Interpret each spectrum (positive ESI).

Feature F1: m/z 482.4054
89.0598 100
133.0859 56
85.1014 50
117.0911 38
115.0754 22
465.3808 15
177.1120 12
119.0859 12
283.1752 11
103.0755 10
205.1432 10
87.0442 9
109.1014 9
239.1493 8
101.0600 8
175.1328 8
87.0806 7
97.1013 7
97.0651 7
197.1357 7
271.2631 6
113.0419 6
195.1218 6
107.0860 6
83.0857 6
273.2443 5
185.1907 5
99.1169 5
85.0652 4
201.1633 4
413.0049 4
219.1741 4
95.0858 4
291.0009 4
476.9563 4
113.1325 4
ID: Ion C25H56NO7+, likely [M+NH4]+ of C25H52O7; structure open. Likely class: Organooxygen compounds. Confidence 0.91. RT 11.2 min.
Ranked candidates for C25H52O7 [M+NH4]+: CCCCCCCCCCCCCOCCOCCOCCOCCOCCOCCO (0.30); CC(C)CCCCCCCCCCOCCOCCOCCOCCOCCOCCO (0.09); not listed (0.61)
Peaks: m/z 283.1752 C12H27O7+ (loss of C13H29N); m/z 239.1493 C10H23O6+; m/z 219.1741 C15H23O+; m/z 205.1432 C10H21O4+; m/z 201.1633 C15H21+; m/z 185.1907 C12H25O+; m/z 175.1328 C9H19O3+; m/z 119.0859 C9H11+; m/z 117.0911 C6H13O2+; m/z 115.0754 C6H11O2+; m/z 109.1014 C8H13+; m/z 107.0860 C8H11+; m/z 103.0755 C5H11O2+; m/z 101.0600 C5H9O2+; m/z 99.1169 C7H15+; m/z 97.1013 C7H13+; m/z 97.0651 C6H9O+; m/z 87.0806 C5H11O+; m/z 87.0442 C4H7O2+; m/z 85.1014 C6H13+; m/z 85.0652 C5H9O+; m/z 83.0857 C6H11+

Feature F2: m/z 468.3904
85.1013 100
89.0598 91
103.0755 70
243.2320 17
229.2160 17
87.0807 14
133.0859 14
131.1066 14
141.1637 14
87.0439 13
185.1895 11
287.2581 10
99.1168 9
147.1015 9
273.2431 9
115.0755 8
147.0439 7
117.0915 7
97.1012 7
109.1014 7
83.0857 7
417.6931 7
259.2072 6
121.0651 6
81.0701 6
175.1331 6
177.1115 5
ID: Ion C24H54NO7+, likely [M+NH4]+ of C24H50O7; structure open. Confidence 0.96. RT 11.2 min.
Peaks: m/z 243.2320 C15H31O2+; m/z 229.2160 C14H29O2+; m/z 185.1895 C12H25O+; m/z 175.1331 C9H19O3+; m/z 147.1015 C7H15O3+; m/z 141.1637 C10H21+; m/z 131.1066 C7H15O2+; m/z 121.0651 C8H9O+; m/z 117.0915 C6H13O2+; m/z 115.0755 C6H11O2+; m/z 109.1014 C8H13+; m/z 103.0755 C5H11O2+; m/z 99.1168 C7H15+; m/z 97.1012 C7H13+; m/z 87.0807 C5H11O+; m/z 87.0439 C4H7O2+; m/z 85.1013 C6H13+; m/z 83.0857 C6H11+; m/z 81.0701 C6H9+

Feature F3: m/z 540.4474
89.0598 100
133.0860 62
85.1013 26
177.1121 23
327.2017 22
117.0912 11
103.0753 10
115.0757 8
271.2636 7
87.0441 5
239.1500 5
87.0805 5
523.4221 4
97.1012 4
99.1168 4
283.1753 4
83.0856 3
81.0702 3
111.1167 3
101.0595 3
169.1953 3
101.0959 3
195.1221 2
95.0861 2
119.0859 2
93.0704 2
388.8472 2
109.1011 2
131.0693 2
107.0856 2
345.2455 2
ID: Ion C28H62NO8+, likely [M+NH4]+ of C28H58O8; structure open. Likely class: Organooxygen compounds. Confidence 0.95. RT 11.3 min.
Ranked candidates for C28H58O8 [M+NH4]+: CCCCCCCCCCCCCCOCCOCCOCCOCCOCCOCCOCCO (0.52); not listed (0.48)
Peaks: m/z 523.4221 C28H59O8+ (loss of NH3); m/z 327.2017 C14H31O8+; m/z 271.2636 C17H35O2+; m/z 239.1500 C10H23O6+; m/z 117.0912 C6H13O2+; m/z 115.0757 C6H11O2+; m/z 103.0753 C5H11O2+; m/z 97.1012 C7H13+; m/z 87.0805 C5H11O+; m/z 87.0441 C4H7O2+; m/z 85.1013 C6H13+

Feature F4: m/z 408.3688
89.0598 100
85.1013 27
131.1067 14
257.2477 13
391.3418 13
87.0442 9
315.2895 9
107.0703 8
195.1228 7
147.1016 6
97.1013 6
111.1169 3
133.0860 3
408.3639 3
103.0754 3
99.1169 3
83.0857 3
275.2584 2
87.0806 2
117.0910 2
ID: Ion C22H50NO5+, likely [M+NH4]+ of C22H46O5; structure open. Confidence 0.99. RT 11.3 min.
Ranked candidates for C22H46O5 [M+NH4]+: CCCCCCCCCCCCOCCOCCOCC(C)OCC(C)O (in silico) (0.05); 2-[2-[2-(2-tetradecoxyethoxy)ethoxy]ethoxy]ethanol, CCCCCCCCCCCCCCOCCOCCOCCOCCO (0.05); not listed (0.90)
Peaks: m/z 408.3639 precursor; m/z 391.3418 C22H47O5+ (loss of NH3); m/z 315.2895 C19H39O3+ (loss of C3H11NO2); m/z 195.1228 C8H19O5+; m/z 147.1016 C7H15O3+; m/z 131.1067 C7H15O2+; m/z 107.0703 C4H11O3+; m/z 97.1013 C7H13+; m/z 87.0442 C4H7O2+; m/z 85.1013 C6H13+

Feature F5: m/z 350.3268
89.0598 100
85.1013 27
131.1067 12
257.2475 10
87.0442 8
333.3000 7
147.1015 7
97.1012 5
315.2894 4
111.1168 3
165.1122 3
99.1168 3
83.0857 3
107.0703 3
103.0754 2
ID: Ion C19H44NO4+, likely [M+NH4]+ of C19H40O4; structure open. Confidence 0.96. RT 11.1 min.
Ranked candidates for C19H40O4 [M+NH4]+: 2-[2-(2-tridecoxyethoxy)ethoxy]ethanol, CCCCCCCCCCCCCOCCOCCOCCO (0.46); 2-[2-[2-(11-methyldodecoxy)ethoxy]ethoxy]ethanol, CC(C)CCCCCCCCCCOCCOCCOCCO (0.05); CCCCCCCCCCCCOCCCOCCOCCO (in silico) (0.03); not listed (0.46)
Peaks: m/z 333.3000 C19H41O4+ (loss of NH3); m/z 315.2894 C19H39O3+ (loss of H2O + NH3); m/z 257.2475 C16H33O2+ (loss of C3H11NO2); m/z 147.1015 C7H15O3+; m/z 131.1067 C7H15O2+; m/z 97.1012 C7H13+; m/z 87.0442 C4H7O2+; m/z 85.1013 C6H13+

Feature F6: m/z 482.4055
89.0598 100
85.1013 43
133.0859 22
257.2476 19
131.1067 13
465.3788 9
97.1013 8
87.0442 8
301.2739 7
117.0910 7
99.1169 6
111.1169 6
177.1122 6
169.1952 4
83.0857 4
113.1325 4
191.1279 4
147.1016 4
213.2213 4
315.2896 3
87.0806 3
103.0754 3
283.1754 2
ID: Ion C25H56NO7+, likely [M+NH4]+ of C25H52O7; structure open. Confidence 0.94. RT 11.1 min.
Ranked candidates for C25H52O7 [M+NH4]+: CCCCCCCCCCCCCOCCOCCOCCOCCOCCOCCO (0.30); CC(C)CCCCCCCCCCOCCOCCOCCOCCOCCOCCO (0.09); not listed (0.61)
Peaks: m/z 465.3788 C25H53O7+ (loss of NH3); m/z 257.2476 C16H33O2+; m/z 169.1952 C12H25+; m/z 131.1067 C7H15O2+; m/z 117.0910 C6H13O2+; m/z 111.1169 C8H15+; m/z 99.1169 C7H15+; m/z 97.1013 C7H13+; m/z 87.0442 C4H7O2+; m/z 85.1013 C6H13+

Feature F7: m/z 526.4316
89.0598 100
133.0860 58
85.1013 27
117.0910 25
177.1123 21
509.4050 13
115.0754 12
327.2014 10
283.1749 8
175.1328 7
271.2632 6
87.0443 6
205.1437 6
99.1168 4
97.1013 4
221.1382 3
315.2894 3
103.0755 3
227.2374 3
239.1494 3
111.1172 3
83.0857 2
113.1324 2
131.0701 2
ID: Ion C27H60NO8+, likely [M+NH4]+ of C27H56O8; structure open. Confidence 0.94. RT 11.1 min.
Ranked candidates for C27H56O8 [M+NH4]+: CCCCCCCCCCCCCOCCOCCOCCOCCOCCOCCOCCO (0.19); CCCCCCCCCCCC(C)OCCOCCOCCOCCOCCOCCOCCO (in silico) (0.10); not listed (0.71)
Peaks: m/z 509.4050 C27H57O8+ (loss of NH3); m/z 327.2014 C14H31O8+ (loss of C13H29N); m/z 283.1749 C12H27O7+; m/z 271.2632 C17H35O2+; m/z 205.1437 C10H21O4+; m/z 175.1328 C9H19O3+; m/z 117.0910 C6H13O2+; m/z 115.0754 C6H11O2+; m/z 87.0443 C4H7O2+; m/z 85.1013 C6H13+

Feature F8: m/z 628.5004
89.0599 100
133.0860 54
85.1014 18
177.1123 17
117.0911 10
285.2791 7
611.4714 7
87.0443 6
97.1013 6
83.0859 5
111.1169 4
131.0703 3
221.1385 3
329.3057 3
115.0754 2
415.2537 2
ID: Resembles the [M+NH4]+ spectrum of Polidocanol (CCCCCCCCCCCCOCCOCCOCCOCCOCCOCCOCCOCCOCCO, m/z 600.4681); the precursor differs by +C2H4. Ion C32H70NO10+, neutral C32H66O10. Probably C2H4 more (chain two carbons longer, or two methyls); the site is not known. RT 11.3 min.
Peaks: m/z 611.4714 C32H67O10+ (loss of NH3); m/z 415.2537 C18H39O10+; m/z 329.3057 C20H41O3+; m/z 285.2791 C18H37O2+; m/z 221.1385 C10H21O5+; m/z 177.1123 C8H17O4+; m/z 133.0860 C6H13O3+; m/z 131.0703 C6H11O3+; m/z 117.0911 C6H13O2+; m/z 115.0754 C6H11O2+; m/z 111.1169 C8H15+; m/z 97.1013 C7H13+; m/z 89.0599 C4H9O2+; m/z 87.0443 C4H7O2+; m/z 85.1014 C6H13+; m/z 83.0859 C6H11+

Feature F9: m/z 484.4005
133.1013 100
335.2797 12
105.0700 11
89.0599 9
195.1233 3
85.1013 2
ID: Ion C28H54NO5+, likely [M+NH4]+ of C28H50O5; structure open. Confidence 0.78. RT 11.8 min.
Ranked candidates for C28H50O5 [M+NH4]+: CCCCCCCCCCOCCOCCOCCOCCOC(C)(C)c1ccc(C)cc1 (in silico) (0.11); not listed (0.89)
Peaks: m/z 335.2797 C18H39O5+ (loss of C10H15N); m/z 133.1013 C10H13+; m/z 105.0700 C8H9+

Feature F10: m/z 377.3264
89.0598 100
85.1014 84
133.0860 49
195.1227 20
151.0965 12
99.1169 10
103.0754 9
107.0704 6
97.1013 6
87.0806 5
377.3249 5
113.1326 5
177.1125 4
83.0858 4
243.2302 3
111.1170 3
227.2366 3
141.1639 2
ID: The ion is C21H45O5+. Confidence 1.00. RT 11.2 min.
Peaks: m/z 377.3249 precursor; m/z 195.1227 C8H19O5+ (loss of C13H26); m/z 151.0965 C6H15O4+; m/z 113.1326 C8H17+; m/z 107.0704 C4H11O3+; m/z 103.0754 C5H11O2+; m/z 99.1169 C7H15+; m/z 97.1013 C7H13+; m/z 87.0806 C5H11O+; m/z 85.1014 C6H13+; m/z 83.0858 C6H11+

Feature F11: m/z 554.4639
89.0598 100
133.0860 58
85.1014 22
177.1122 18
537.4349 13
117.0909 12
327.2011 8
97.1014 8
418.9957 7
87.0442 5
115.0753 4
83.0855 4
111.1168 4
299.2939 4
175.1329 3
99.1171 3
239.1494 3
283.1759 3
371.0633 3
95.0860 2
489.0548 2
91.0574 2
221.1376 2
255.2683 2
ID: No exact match. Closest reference: Polidocanol, CCCCCCCCCCCCOCCOCCOCCOCCOCCOCCOCCOCCOCCO ([M+NH4]+ 600.4681), shifted by -46.0055 (-CH2O2). Likely C29H60O8, observed as [M+NH4]+. Treat the relationship as a lead only. RT 11.6 min.
Peaks: m/z 537.4349 C29H61O8+ (loss of NH3); m/z 327.2011 C14H31O8+; m/z 283.1759 C12H27O7+; m/z 255.2683 C17H35O+; m/z 239.1494 C10H23O6+; m/z 175.1329 C9H19O3+; m/z 117.0909 C6H13O2+; m/z 111.1168 C8H15+; m/z 99.1171 C7H15+; m/z 97.1014 C7H13+; m/z 87.0442 C4H7O2+; m/z 85.1014 C6H13+; m/z 83.0855 C6H11+

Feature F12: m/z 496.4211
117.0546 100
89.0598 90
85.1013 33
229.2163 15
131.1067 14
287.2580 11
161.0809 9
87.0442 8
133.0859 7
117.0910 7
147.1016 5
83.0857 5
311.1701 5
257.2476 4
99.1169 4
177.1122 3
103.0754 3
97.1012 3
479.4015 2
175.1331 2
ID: Ion C26H58NO7+, likely [M+NH4]+ of C26H54O7; structure open. Confidence 0.92. RT 11.1 min.
Ranked candidates for C26H54O7 [M+NH4]+: 3,6,9,12,15,18-Hexaoxadotriacontan-1-ol, CCCCCCCCCCCCCCOCCOCCOCCOCCOCCOCCO (0.11); CCCCCCCCCCCCCOCCOCCOCCOCCOCCOCCOC (0.05); not listed (0.84)
Peaks: m/z 257.2476 C16H33O2+; m/z 229.2163 C14H29O2+; m/z 161.0809 C7H13O4+; m/z 147.1016 C7H15O3+; m/z 131.1067 C7H15O2+; m/z 117.0910 C6H13O2+; m/z 117.0546 C5H9O3+; m/z 87.0442 C4H7O2+; m/z 85.1013 C6H13+; m/z 83.0857 C6H11+

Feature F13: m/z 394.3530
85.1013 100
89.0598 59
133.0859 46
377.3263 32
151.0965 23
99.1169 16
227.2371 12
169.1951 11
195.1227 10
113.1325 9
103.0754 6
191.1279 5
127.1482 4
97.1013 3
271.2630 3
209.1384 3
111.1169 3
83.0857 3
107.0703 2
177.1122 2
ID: Ion C21H48NO5+, likely [M+NH4]+ of C21H44O5; structure open. Confidence 0.98. RT 11.1 min.
Ranked candidates for C21H44O5 [M+NH4]+: 2-[2-[2-(2-tridecoxyethoxy)ethoxy]ethoxy]ethanol, CCCCCCCCCCCCCOCCOCCOCCOCCO (0.27); CCCCCCCCCCCCOCCCOCCOCCOCCO (in silico) (0.04); not listed (0.69)
Peaks: m/z 377.3263 C21H45O5+ (loss of NH3); m/z 195.1227 C8H19O5+ (loss of C13H29N); m/z 191.1279 C9H19O4+; m/z 169.1951 C12H25+; m/z 151.0965 C6H15O4+; m/z 127.1482 C9H19+; m/z 113.1325 C8H17+; m/z 103.0754 C5H11O2+; m/z 99.1169 C7H15+; m/z 85.1013 C6H13+

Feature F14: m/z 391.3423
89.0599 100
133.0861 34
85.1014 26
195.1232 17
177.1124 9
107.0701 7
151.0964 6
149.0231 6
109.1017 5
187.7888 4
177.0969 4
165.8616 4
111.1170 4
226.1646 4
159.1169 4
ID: The ion is C22H47O5+. Confidence 1.00. RT 11.4 min.
Peaks: m/z 195.1232 C8H19O5+ (loss of C14H28); m/z 151.0964 C6H15O4+; m/z 109.1017 C8H13+; m/z 107.0701 C4H11O3+; m/z 85.1014 C6H13+

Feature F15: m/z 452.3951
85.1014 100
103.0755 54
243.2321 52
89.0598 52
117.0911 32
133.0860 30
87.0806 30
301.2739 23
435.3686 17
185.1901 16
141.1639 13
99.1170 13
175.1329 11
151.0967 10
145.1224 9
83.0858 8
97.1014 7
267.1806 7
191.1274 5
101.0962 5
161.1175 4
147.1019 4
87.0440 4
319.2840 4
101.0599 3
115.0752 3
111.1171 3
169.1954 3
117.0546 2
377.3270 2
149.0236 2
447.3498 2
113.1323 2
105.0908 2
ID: Ion C24H54NO6+, likely [M+NH4]+ of C24H50O6; structure open. Likely class: Organooxygen compounds. Confidence 0.97. RT 11.2 min.
Peaks: m/z 435.3686 C24H51O6+ (loss of NH3); m/z 267.1806 C12H27O6+ (loss of C12H27N); m/z 243.2321 C15H31O2+; m/z 191.1274 C9H19O4+; m/z 185.1901 C12H25O+; m/z 175.1329 C9H19O3+; m/z 161.1175 C8H17O3+; m/z 151.0967 C6H15O4+; m/z 147.1019 C7H15O3+; m/z 145.1224 C8H17O2+; m/z 141.1639 C10H21+; m/z 117.0911 C6H13O2+; m/z 103.0755 C5H11O2+; m/z 101.0962 C6H13O+; m/z 99.1170 C7H15+; m/z 97.1014 C7H13+; m/z 87.0806 C5H11O+; m/z 85.1014 C6H13+; m/z 83.0858 C6H11+

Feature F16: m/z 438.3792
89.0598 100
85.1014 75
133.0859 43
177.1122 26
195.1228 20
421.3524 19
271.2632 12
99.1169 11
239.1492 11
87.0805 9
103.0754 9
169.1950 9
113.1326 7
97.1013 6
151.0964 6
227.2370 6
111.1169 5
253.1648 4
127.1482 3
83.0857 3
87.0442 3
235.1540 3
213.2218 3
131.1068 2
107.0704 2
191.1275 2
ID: Ion C23H52NO6+, likely [M+NH4]+ of C23H48O6; structure open. Likely class: Organooxygen compounds. Confidence 0.96. RT 11.1 min.
Ranked candidates for C23H48O6 [M+NH4]+: 2-[2-[2-[2-(2-tridecoxyethoxy)ethoxy]ethoxy]ethoxy]ethanol, CCCCCCCCCCCCCOCCOCCOCCOCCOCCO (0.30); not listed (0.70)
Peaks: m/z 421.3524 C23H49O6+ (loss of NH3); m/z 239.1492 C10H23O6+ (loss of C13H29N); m/z 227.2370 C15H31O+; m/z 195.1228 C8H19O5+; m/z 169.1950 C12H25+; m/z 151.0964 C6H15O4+; m/z 113.1326 C8H17+; m/z 111.1169 C8H15+; m/z 103.0754 C5H11O2+; m/z 99.1169 C7H15+; m/z 97.1013 C7H13+; m/z 87.0805 C5H11O+; m/z 85.1014 C6H13+

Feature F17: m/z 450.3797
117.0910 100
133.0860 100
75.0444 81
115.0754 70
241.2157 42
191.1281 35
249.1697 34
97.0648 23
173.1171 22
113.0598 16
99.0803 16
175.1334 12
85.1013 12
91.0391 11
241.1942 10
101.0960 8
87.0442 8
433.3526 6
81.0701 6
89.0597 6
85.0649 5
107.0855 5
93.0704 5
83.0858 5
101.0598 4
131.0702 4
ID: Ion C24H52NO6+, likely [M+NH4]+ of C24H48O6; structure open. Confidence 0.90. RT 11.4 min.
Peaks: m/z 433.3526 C24H49O6+ (loss of NH3); m/z 249.1697 C12H25O5+; m/z 241.2157 C15H29O2+; m/z 191.1281 C9H19O4+; m/z 175.1334 C9H19O3+; m/z 173.1171 C9H17O3+; m/z 131.0702 C6H11O3+; m/z 117.0910 C6H13O2+; m/z 115.0754 C6H11O2+; m/z 113.0598 C6H9O2+; m/z 107.0855 C8H11+; m/z 101.0960 C6H13O+; m/z 101.0598 C5H9O2+; m/z 99.0803 C6H11O+; m/z 97.0648 C6H9O+; m/z 93.0704 C7H9+; m/z 91.0391 C3H7O3+; m/z 87.0442 C4H7O2+; m/z 85.1013 C6H13+; m/z 85.0649 C5H9O+; m/z 83.0858 C6H11+; m/z 81.0701 C6H9+; m/z 75.0444 C3H7O2+

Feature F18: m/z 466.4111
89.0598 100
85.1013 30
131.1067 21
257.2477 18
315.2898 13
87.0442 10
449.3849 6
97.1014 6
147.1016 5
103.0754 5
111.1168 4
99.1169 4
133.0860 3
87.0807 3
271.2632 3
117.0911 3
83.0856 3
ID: Ion C25H56NO6+, likely [M+NH4]+ of C25H52O6; structure open. Likely class: Organooxygen compounds. Confidence 0.96. RT 11.5 min.
Ranked candidates for C25H52O6 [M+NH4]+: CCCCCCCCCCCCOCCOCCOCC(C)OCC(C)OCC(C)O (in silico) (0.11); CCCCCCCCCCCCOCC(C)OCC(C)OCC(C)OCCOCCO (0.06); not listed (0.83)
Peaks: m/z 449.3849 C25H53O6+ (loss of NH3); m/z 147.1016 C7H15O3+; m/z 131.1067 C7H15O2+; m/z 111.1168 C8H15+; m/z 103.0754 C5H11O2+; m/z 99.1169 C7H15+; m/z 97.1014 C7H13+; m/z 87.0442 C4H7O2+; m/z 85.1013 C6H13+

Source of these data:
Source given for the study: environmental samples
Mass spectrometer: Q Exactive
Study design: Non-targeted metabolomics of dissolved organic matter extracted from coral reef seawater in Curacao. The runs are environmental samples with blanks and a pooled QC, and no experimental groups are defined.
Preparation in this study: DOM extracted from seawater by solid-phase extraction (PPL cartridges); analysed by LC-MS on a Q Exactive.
Method: Q Exactive LC-MS
Material: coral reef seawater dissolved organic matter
Extract: solid-phase extraction (PPL)
Setting: coral reef
Study: DOM - Curacao Coral Reef
